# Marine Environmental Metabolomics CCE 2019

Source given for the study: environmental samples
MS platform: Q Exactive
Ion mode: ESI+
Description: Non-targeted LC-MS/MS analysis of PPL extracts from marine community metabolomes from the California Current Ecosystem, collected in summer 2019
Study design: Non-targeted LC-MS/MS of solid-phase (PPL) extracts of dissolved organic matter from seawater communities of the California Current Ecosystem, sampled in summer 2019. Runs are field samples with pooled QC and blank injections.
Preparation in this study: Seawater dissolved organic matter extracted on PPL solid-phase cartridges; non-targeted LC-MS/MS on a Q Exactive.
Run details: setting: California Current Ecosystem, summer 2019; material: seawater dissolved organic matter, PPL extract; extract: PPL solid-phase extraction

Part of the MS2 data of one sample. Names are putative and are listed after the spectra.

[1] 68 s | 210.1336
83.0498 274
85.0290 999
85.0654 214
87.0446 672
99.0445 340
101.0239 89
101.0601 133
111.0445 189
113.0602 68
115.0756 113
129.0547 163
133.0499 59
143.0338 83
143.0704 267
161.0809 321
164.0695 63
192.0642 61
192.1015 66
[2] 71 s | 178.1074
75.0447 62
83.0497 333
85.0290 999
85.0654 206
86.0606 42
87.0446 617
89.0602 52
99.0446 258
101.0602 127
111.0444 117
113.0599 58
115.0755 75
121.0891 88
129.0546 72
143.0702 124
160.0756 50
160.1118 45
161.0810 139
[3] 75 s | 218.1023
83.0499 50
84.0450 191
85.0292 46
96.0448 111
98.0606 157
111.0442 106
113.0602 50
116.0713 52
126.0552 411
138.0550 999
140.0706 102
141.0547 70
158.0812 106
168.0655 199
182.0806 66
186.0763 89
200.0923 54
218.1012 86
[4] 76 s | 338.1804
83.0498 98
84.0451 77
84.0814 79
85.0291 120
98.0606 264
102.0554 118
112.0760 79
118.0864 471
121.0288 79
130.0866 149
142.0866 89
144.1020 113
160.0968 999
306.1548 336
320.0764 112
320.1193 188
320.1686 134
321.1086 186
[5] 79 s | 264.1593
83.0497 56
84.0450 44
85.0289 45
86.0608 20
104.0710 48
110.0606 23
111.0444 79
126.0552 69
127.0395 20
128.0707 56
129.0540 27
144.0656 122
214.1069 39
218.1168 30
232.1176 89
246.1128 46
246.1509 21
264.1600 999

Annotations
1 (210.1336): C8H20NO5+; most likely C8H16O5 as [M+NH4]+. No structure assigned. Likely class: Organooxygen compounds.
Peaks: 161.0809 C7H13O4+ loss of CH7NO; 143.0704 C7H11O3+ loss of CH9NO2; 133.0499 C5H9O4+ loss of C3H11NO; 129.0547 C6H9O3+ loss of C2H11NO2; 115.0756 C6H11O2+ loss of C2H9NO3; 113.0602 C6H9O2+ loss of C2H11NO3; 111.0445 C6H7O2+ loss of C2H13NO3; 101.0601 C5H9O2+; 101.0239 C4H5O3+; 99.0445 C5H7O2+; 87.0446 C4H7O2+; 85.0654 C5H9O+; 85.0290 C4H5O2+; 83.0498 C5H7O+
2 (178.1074): Ion formula C7H16NO4+; adduct and structure open. (p = 1.00).
Peaks: 161.0810 C7H13O4+ loss of NH3; 143.0702 C7H11O3+ loss of H2O + NH3; 129.0546 C6H9O3+ loss of CH7NO; 115.0755 C6H11O2+ loss of CH5NO2; 113.0599 C6H9O2+ loss of CH7NO2; 111.0444 C6H7O2+ loss of CH9NO2; 101.0602 C5H9O2+ loss of C2H7NO2; 99.0446 C5H7O2+ loss of C2H9NO2; 89.0602 C4H9O2+ loss of C3H7NO2; 87.0446 C4H7O2+ loss of C3H9NO2; 85.0654 C5H9O+ loss of C2H7NO3; 85.0290 C4H5O2+ loss of C3H11NO2; 83.0497 C5H7O+ loss of C2H9NO3; 75.0447 C3H7O2+
3 (218.1023): Ion formula C9H16NO5+; adduct and structure open. (p = 1.00).
Peaks: 218.1012 C9H16NO5+ (precursor); 200.0923 C9H14NO4+ loss of H2O; 186.0763 C8H12NO4+ loss of CH4O; 182.0806 C9H12NO3+ loss of 2 H2O; 168.0655 C8H10NO3+ loss of CH6O2; 158.0812 C7H12NO3+ loss of C2H4O2; 141.0547 C7H9O3+ loss of C2H7NO2; 140.0706 C7H10NO2+ loss of C2H6O3; 138.0550 C7H8NO2+ loss of C2H8O3; 126.0552 C6H8NO2+ loss of C3H8O3; 116.0713 C5H10NO2+; 113.0602 C6H9O2+; 111.0442 C6H7O2+; 98.0606 C5H8NO+; 96.0448 C5H6NO+; 85.0292 C4H5O2+; 84.0450 C4H6NO+; 83.0499 C5H7O+
4 (338.1804): Tentative composition C14H28NO8+.
Peaks: 306.1548 C13H24NO7+ loss of CH4O; 160.0968 C7H14NO3+; 144.1020 C7H14NO2+; 142.0866 C7H12NO2+; 130.0866 C6H12NO2+; 121.0288 C7H5O2+; 118.0864 C5H12NO2+; 112.0760 C6H10NO+; 102.0554 C4H8NO2+; 98.0606 C5H8NO+; 85.0291 C4H5O2+; 84.0814 C5H10N+; 84.0451 C4H6NO+; 83.0498 C5H7O+
5 (264.1593): Ion formula C15H22NO3+; adduct and structure open. (p = 0.95).
Peaks: 264.1600 C15H22NO3+ (precursor); 144.0656 C6H10NO3+; 129.0540 C6H9O3+; 128.0707 C6H10NO2+; 127.0395 C6H7O3+; 126.0552 C6H8NO2+; 111.0444 C6H7O2+; 110.0606 C6H8NO+; 104.0710 C4H10NO2+; 86.0608 C4H8NO+; 85.0289 C4H5O2+; 84.0450 C4H6NO+; 83.0497 C5H7O+
